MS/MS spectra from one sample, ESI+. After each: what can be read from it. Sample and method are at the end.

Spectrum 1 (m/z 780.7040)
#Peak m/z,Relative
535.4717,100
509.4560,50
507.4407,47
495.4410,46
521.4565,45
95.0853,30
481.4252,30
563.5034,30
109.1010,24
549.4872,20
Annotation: [M+NH4]+ of TG 45:1, C48H90O6 (rule-based lipid annotation). RT 4143 s.
Annotated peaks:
- 95.0853 C7H11+
- 109.1010 C8H13+
- 481.4252 C30H57O4+
- 495.4410 C31H59O4+
- 507.4407 C32H59O4+
- 509.4560 C32H61O4+
- 521.4565 C33H61O4+
- 535.4717 C34H63O4+
- 549.4872 C35H65O4+
- 563.5034 C36H67O4+

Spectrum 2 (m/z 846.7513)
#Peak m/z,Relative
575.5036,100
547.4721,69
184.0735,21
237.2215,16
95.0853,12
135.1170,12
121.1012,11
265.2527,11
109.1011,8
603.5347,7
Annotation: [M+NH4]+ of TG 50:3, C53H96O6 (rule-based lipid annotation). Sum composition; the individual chains are not resolved. RT 4178 s.
Annotated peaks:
- 95.0853 C7H11+
- 109.1011 C8H13+
- 121.1012 C9H13+
- 135.1170 C10H15+
- 237.2215 C16H29O+
- 265.2527 C18H33O+
- 547.4721 C35H63O4+
- 575.5036 C37H67O4+
- 603.5347 C39H71O4+

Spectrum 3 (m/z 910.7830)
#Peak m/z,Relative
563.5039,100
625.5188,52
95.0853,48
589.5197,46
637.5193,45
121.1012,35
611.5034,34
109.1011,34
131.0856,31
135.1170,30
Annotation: [M+NH4]+ of TG 55:6, C58H100O6 (rule-based lipid annotation). Only the total of carbons and double bonds is known. RT 4203 s.
Annotated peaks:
- 95.0853 C7H11+
- 109.1011 C8H13+
- 121.1012 C9H13+
- 131.0856 C10H11+
- 135.1170 C10H15+
- 563.5039 C36H67O4+
- 589.5197 C38H69O4+
- 611.5034 C40H67O4+
- 625.5188 C41H69O4+
- 637.5193 C42H69O4+

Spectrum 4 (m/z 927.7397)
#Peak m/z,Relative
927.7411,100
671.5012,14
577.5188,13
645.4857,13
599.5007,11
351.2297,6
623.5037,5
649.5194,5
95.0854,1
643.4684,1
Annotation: Best ion formula, uncertain: C59H100NaO6+. RT 4214 s.
Annotated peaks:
- 95.0854 C7H11+
- 351.2297 C22H32NaO2+
- 623.5037 C41H67O4+
- 643.4684 C41H64NaO4+
- 671.5012 C43H68NaO4+
- 927.7411 precursor

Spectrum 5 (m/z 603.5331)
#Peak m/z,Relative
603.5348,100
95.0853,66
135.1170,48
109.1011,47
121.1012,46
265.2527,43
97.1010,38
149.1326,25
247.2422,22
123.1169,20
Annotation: Ion formula C39H71O4+; adduct and structure open. Estimated probability 1.00. RT 4228 s.
Annotated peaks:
- 95.0853 C7H11+
- 97.1010 C7H13+
- 109.1011 C8H13+
- 121.1012 C9H13+
- 123.1169 C9H15+
- 135.1170 C10H15+
- 149.1326 C11H17+
- 247.2422 C18H31+
- 265.2527 C18H33O+
- 603.5348 precursor

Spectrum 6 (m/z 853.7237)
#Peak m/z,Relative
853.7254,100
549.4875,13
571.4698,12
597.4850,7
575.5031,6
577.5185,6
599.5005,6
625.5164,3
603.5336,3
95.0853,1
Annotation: C53H98NaO6+; most likely C53H98O6 as [M+Na]+. No structure assigned. Estimated probability 0.96. RT 4229 s.
Annotated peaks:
- 95.0853 C7H11+
- 597.4850 C37H66NaO4+
- 625.5164 C39H70NaO4+
- 853.7254 precursor

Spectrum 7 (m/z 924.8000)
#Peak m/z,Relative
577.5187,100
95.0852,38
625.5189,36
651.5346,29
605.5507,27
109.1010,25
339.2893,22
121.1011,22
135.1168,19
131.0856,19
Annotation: triacylglycerol; TG 56:6; C59H102O6; [M+NH4]+. Sum composition; the individual chains are not resolved. RT 4245 s.
Annotated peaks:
- 95.0852 C7H11+
- 109.1010 C8H13+
- 121.1011 C9H13+
- 131.0856 C10H11+
- 135.1168 C10H15+
- 339.2893 C21H39O3+
- 577.5187 C37H69O4+
- 605.5507 C39H73O4+
- 625.5189 C41H69O4+
- 651.5346 C43H71O4+

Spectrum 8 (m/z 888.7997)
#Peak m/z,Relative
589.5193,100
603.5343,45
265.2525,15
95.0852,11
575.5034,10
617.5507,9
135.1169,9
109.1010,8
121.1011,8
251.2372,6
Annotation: Level 3: TG 53:3 | C56H102O6 | [M+NH4]+. Sum composition; the individual chains are not resolved. RT 4248 s.
Annotated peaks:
- 95.0852 C7H11+
- 109.1010 C8H13+
- 121.1011 C9H13+
- 135.1169 C10H15+
- 251.2372 C17H31O+
- 265.2525 C18H33O+
- 575.5034 C37H67O4+
- 589.5193 C38H69O4+
- 603.5343 C39H71O4+
- 617.5507 C40H73O4+

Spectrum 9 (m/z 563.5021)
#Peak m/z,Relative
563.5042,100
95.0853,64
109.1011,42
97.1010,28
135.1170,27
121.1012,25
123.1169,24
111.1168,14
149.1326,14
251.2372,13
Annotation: Ion formula C36H67O4+; adduct and structure open. Class: Glycerolipids. Estimated probability 0.99. RT 4249 s.
Annotated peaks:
- 95.0853 C7H11+
- 97.1010 C7H13+
- 109.1011 C8H13+
- 111.1168 C8H15+
- 121.1012 C9H13+
- 123.1169 C9H15+
- 135.1170 C10H15+
- 149.1326 C11H17+
- 251.2372 C17H31O+
- 563.5042 precursor

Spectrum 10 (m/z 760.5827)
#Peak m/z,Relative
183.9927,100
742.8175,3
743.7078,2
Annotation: Ion formula C42H83NO8P+; adduct and structure open. Estimated probability 0.95. RT 4262 s.
Annotated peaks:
- 183.9927 C7H5O4P+•

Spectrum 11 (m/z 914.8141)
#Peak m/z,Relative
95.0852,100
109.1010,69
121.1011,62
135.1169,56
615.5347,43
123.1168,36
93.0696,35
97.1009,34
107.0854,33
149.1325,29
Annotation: [M+NH4]+ of TG 55:4, C58H104O6 (rule-based lipid annotation). RT 4263 s.
Annotated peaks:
- 93.0696 C7H9+
- 95.0852 C7H11+
- 97.1009 C7H13+
- 107.0854 C8H11+
- 109.1010 C8H13+
- 121.1011 C9H13+
- 123.1168 C9H15+
- 135.1169 C10H15+
- 149.1325 C11H17+
- 615.5347 C40H71O4+

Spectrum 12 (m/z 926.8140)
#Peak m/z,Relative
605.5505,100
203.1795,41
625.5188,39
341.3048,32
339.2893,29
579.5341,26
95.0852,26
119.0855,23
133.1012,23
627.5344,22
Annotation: [M+NH4]+ of TG 56:5, C59H104O6 (rule-based lipid annotation). RT 4277 s.
Annotated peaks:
- 95.0852 C7H11+
- 119.0855 C9H11+
- 133.1012 C10H13+
- 203.1795 C15H23+
- 339.2893 C21H39O3+
- 341.3048 C21H41O3+
- 579.5341 C37H71O4+
- 605.5505 C39H73O4+
- 625.5188 C41H69O4+
- 627.5344 C41H71O4+

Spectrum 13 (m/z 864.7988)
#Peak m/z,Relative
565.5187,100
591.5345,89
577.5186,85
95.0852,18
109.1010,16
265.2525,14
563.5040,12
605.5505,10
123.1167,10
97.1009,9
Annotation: Lipid: TG 51:1 (C54H102O6, [M+NH4]+). RT 4283 s.
Annotated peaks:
- 95.0852 C7H11+
- 97.1009 C7H13+
- 109.1010 C8H13+
- 123.1167 C9H15+
- 265.2525 C18H33O+
- 563.5040 C36H67O4+
- 565.5187 C36H69O4+
- 577.5186 C37H69O4+
- 591.5345 C38H71O4+
- 605.5505 C39H73O4+

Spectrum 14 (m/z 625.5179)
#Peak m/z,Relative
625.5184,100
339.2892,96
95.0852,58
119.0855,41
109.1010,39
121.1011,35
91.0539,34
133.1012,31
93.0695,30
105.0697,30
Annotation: Ion formula C41H69O4+; adduct and structure open. Class: Glycerolipids. Estimated probability 0.98. RT 4287 s.
Annotated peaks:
- 91.0539 C7H7+
- 93.0695 C7H9+
- 95.0852 C7H11+
- 105.0697 C8H9+
- 109.1010 C8H13+
- 119.0855 C9H11+
- 121.1011 C9H13+
- 133.1012 C10H13+
- 339.2892 C21H39O3+
- 625.5184 precursor

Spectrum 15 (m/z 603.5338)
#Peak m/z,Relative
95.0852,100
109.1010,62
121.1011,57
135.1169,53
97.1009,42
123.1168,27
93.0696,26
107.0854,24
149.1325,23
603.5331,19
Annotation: Ion formula C39H71O4+; adduct and structure open. Estimated probability 1.00. RT 4287 s.
Annotated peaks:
- 93.0696 C7H9+
- 95.0852 C7H11+
- 97.1009 C7H13+
- 107.0854 C8H11+
- 109.1010 C8H13+
- 121.1011 C9H13+
- 123.1168 C9H15+
- 135.1169 C10H15+
- 149.1325 C11H17+
- 603.5331 precursor

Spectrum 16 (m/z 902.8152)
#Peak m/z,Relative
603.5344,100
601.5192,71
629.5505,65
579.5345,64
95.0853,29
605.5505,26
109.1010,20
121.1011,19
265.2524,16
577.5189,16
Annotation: Lipid: TG 54:3 (C57H104O6, [M+NH4]+). Sum composition; the individual chains are not resolved. RT 4295 s.
Annotated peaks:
- 95.0853 C7H11+
- 109.1010 C8H13+
- 121.1011 C9H13+
- 265.2524 C18H33O+
- 577.5189 C37H69O4+
- 579.5345 C37H71O4+
- 601.5192 C39H69O4+
- 603.5344 C39H71O4+
- 605.5505 C39H73O4+
- 629.5505 C41H73O4+

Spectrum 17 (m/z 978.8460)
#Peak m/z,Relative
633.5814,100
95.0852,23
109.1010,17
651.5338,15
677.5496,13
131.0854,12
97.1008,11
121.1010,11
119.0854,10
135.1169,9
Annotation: Level 3: TG 60:7 | C63H108O6 | [M+NH4]+. RT 4296 s.
Annotated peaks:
- 95.0852 C7H11+
- 97.1008 C7H13+
- 109.1010 C8H13+
- 119.0854 C9H11+
- 121.1010 C9H13+
- 131.0854 C10H11+
- 135.1169 C10H15+
- 633.5814 C41H77O4+
- 651.5338 C43H71O4+
- 677.5496 C45H73O4+

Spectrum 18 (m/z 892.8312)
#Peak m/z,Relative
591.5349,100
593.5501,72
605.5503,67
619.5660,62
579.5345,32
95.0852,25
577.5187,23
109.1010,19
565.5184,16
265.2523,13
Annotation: triacylglycerol; TG 53:1; C56H106O6; [M+NH4]+. RT 4328 s.
Annotated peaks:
- 95.0852 C7H11+
- 109.1010 C8H13+
- 265.2523 C18H33O+
- 565.5184 C36H69O4+
- 577.5187 C37H69O4+
- 579.5345 C37H71O4+
- 591.5349 C38H71O4+
- 593.5501 C38H73O4+
- 605.5503 C39H73O4+
- 619.5660 C40H75O4+

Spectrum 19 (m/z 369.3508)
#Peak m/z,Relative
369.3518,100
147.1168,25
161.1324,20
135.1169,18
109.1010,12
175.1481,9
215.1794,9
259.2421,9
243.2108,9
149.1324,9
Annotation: Ion formula C27H45+; adduct and structure open. Estimated probability 1.00. RT 4330 s.
Annotated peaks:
- 109.1010 C8H13+
- 135.1169 C10H15+
- 147.1168 C11H15+
- 149.1324 C11H17+
- 161.1324 C12H17+
- 175.1481 C13H19+ (loss of C14H26)
- 215.1794 C16H23+ (loss of C11H22)
- 243.2108 C18H27+ (loss of C9H18)
- 259.2421 C19H31+ (loss of C8H14)
- 369.3518 precursor

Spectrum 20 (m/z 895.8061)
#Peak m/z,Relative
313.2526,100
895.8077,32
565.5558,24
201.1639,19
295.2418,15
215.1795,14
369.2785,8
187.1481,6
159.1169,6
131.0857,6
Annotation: C59H107O5+; most likely C59H106O5 as [M+H]+. No structure assigned. Estimated probability 0.94. RT 4339 s.
Annotated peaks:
- 131.0857 C10H11+
- 159.1169 C12H15+
- 187.1481 C14H19+
- 201.1639 C15H21+
- 215.1795 C16H23+
- 295.2418 C22H31+
- 313.2526 C22H33O+
- 369.2785 C25H37O2+
- 565.5558 C37H73O3+
- 895.8077 precursor

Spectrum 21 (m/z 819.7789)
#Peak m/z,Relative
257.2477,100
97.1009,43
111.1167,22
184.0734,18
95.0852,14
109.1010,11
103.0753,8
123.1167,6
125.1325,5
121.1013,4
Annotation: C53H103O5+; most likely C53H102O5 as [M+H]+. No structure assigned. Class: Glycerolipids. Estimated probability 0.95. RT 4340 s.
Annotated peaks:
- 95.0852 C7H11+
- 97.1009 C7H13+
- 103.0753 C5H11O2+
- 109.1010 C8H13+
- 111.1167 C8H15+
- 121.1013 C9H13+
- 123.1167 C9H15+
- 125.1325 C9H17+
- 184.0734 C9H12O4+•
- 257.2477 C16H33O2+

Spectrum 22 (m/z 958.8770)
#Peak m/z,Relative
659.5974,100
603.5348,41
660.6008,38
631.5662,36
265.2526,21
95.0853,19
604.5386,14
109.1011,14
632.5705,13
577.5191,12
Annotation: Lipid: TG 58:3 (C61H112O6, [M+NH4]+). Only the total of carbons and double bonds is known. RT 4347 s.
Annotated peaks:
- 95.0853 C7H11+
- 109.1011 C8H13+
- 265.2526 C18H33O+
- 577.5191 C37H69O4+
- 603.5348 C39H71O4+
- 631.5662 C41H75O4+
- 659.5974 C43H79O4+

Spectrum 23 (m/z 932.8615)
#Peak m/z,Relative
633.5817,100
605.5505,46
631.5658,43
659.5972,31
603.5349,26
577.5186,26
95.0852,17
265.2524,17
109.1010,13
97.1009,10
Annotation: Level 3: TG 56:2 | C59H110O6 | [M+NH4]+. RT 4355 s.
Annotated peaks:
- 95.0852 C7H11+
- 97.1009 C7H13+
- 109.1010 C8H13+
- 265.2524 C18H33O+
- 577.5186 C37H69O4+
- 603.5349 C39H71O4+
- 605.5505 C39H73O4+
- 631.5658 C41H75O4+
- 633.5817 C41H77O4+
- 659.5972 C43H79O4+

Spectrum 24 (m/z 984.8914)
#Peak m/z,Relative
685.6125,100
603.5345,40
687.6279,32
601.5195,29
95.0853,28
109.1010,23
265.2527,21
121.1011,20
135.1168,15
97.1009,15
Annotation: [M+NH4]+ of TG 60:4, C63H114O6 (rule-based lipid annotation). RT 4357 s.
Annotated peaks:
- 95.0853 C7H11+
- 97.1009 C7H13+
- 109.1010 C8H13+
- 121.1011 C9H13+
- 135.1168 C10H15+
- 265.2527 C18H33O+
- 601.5195 C39H69O4+
- 603.5345 C39H71O4+
- 685.6125 C45H81O4+
- 687.6279 C45H83O4+

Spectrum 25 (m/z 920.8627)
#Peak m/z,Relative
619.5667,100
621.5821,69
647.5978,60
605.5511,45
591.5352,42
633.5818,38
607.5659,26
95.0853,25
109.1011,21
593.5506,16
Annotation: Level 3: TG 55:1 | C58H110O6 | [M+NH4]+. Sum composition; the individual chains are not resolved. RT 4368 s.
Annotated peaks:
- 95.0853 C7H11+
- 109.1011 C8H13+
- 591.5352 C38H71O4+
- 593.5506 C38H73O4+
- 605.5511 C39H73O4+
- 607.5659 C39H75O4+
- 619.5667 C40H75O4+
- 621.5821 C40H77O4+
- 633.5818 C41H77O4+
- 647.5978 C42H79O4+

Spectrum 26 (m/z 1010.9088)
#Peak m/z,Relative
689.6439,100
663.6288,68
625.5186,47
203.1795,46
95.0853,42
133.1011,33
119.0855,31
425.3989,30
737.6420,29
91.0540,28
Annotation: triacylglycerol; TG 62:5; C65H116O6; [M+NH4]+. RT 4387 s.
Annotated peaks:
- 91.0540 C7H7+
- 95.0853 C7H11+
- 119.0855 C9H11+
- 133.1011 C10H13+
- 203.1795 C15H23+
- 425.3989 C27H53O3+
- 625.5186 C41H69O4+
- 663.6288 C43H83O4+
- 689.6439 C45H85O4+
- 737.6420 C49H85O4+

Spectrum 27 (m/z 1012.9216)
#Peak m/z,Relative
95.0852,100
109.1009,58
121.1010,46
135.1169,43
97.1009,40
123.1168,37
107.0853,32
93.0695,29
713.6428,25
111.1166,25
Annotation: Lipid: TG 62:4 (C65H118O6, [M+NH4]+). Sum composition; the individual chains are not resolved. RT 4392 s.
Annotated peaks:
- 93.0695 C7H9+
- 95.0852 C7H11+
- 97.1009 C7H13+
- 107.0853 C8H11+
- 109.1009 C8H13+
- 111.1166 C8H15+
- 121.1010 C9H13+
- 123.1168 C9H15+
- 135.1169 C10H15+
- 713.6428 C47H85O4+

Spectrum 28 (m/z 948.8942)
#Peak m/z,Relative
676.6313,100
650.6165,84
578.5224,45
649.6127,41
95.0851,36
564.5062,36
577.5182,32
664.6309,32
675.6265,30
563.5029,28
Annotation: Level 3: TG 57:1 | C60H114O6 | [M+NH4]+. RT 4409 s.
Annotated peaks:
- 95.0851 C7H11+
- 563.5029 C36H67O4+
- 577.5182 C37H69O4+
- 649.6127 C42H81O4+
- 675.6265 C44H83O4+

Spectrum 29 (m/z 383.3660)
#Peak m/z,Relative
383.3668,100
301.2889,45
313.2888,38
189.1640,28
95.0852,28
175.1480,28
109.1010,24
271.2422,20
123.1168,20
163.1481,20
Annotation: Ion formula C28H47+; adduct and structure open. Estimated probability 0.95. RT 4420 s.
Annotated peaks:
- 95.0852 C7H11+
- 109.1010 C8H13+
- 123.1168 C9H15+
- 163.1481 C12H19+
- 175.1480 C13H19+
- 189.1640 C14H21+ (loss of C14H26)
- 271.2422 C20H31+ (loss of C8H16)
- 301.2889 C22H37+ (loss of C6H10)
- 313.2888 C23H37+ (loss of C5H10)
- 383.3668 precursor

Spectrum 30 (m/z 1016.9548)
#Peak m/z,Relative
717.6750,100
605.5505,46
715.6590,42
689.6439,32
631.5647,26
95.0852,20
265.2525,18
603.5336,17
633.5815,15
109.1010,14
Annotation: Lipid: TG 62:2 (C65H122O6, [M+NH4]+). RT 4445 s.
Annotated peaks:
- 95.0852 C7H11+
- 109.1010 C8H13+
- 265.2525 C18H33O+
- 603.5336 C39H71O4+
- 605.5505 C39H73O4+
- 631.5647 C41H75O4+
- 633.5815 C41H77O4+
- 689.6439 C45H85O4+
- 715.6590 C47H87O4+
- 717.6750 C47H89O4+

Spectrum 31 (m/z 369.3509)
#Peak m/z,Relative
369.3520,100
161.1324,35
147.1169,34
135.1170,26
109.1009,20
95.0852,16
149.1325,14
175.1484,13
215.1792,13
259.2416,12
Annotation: Ion formula C27H45+; adduct and structure open. Estimated probability 1.00. RT 4596 s.
Annotated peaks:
- 95.0852 C7H11+
- 109.1009 C8H13+
- 135.1170 C10H15+
- 147.1169 C11H15+
- 149.1325 C11H17+
- 161.1324 C12H17+
- 175.1484 C13H19+ (loss of C14H26)
- 215.1792 C16H23+ (loss of C11H22)
- 259.2416 C19H31+ (loss of C8H14)
- 369.3520 precursor

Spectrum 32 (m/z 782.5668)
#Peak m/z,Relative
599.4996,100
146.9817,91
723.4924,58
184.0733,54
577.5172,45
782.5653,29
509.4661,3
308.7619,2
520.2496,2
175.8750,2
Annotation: Lipid PC 34:1 (C42H82NO8P, [M+Na]+); chains and positions are not fixed. Estimated probability 0.97. RT 4659 s.
Annotated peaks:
- 146.9817 C2H5NaO4P+
- 599.4996 C37H68NaO4+ (loss of C5H14NO4P)
- 723.4924 C39H73NaO8P+ (loss of C3H9N)
- 782.5653 precursor

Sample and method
Species: Homo sapiens
MS platform: LTQ Orbitrap Velos
Treatment: MERS-CoV delta4b mutant infection
Time: 7 hours
Method: lipidomics, positive mode
Material: Calu-3 2B4 cells
Study: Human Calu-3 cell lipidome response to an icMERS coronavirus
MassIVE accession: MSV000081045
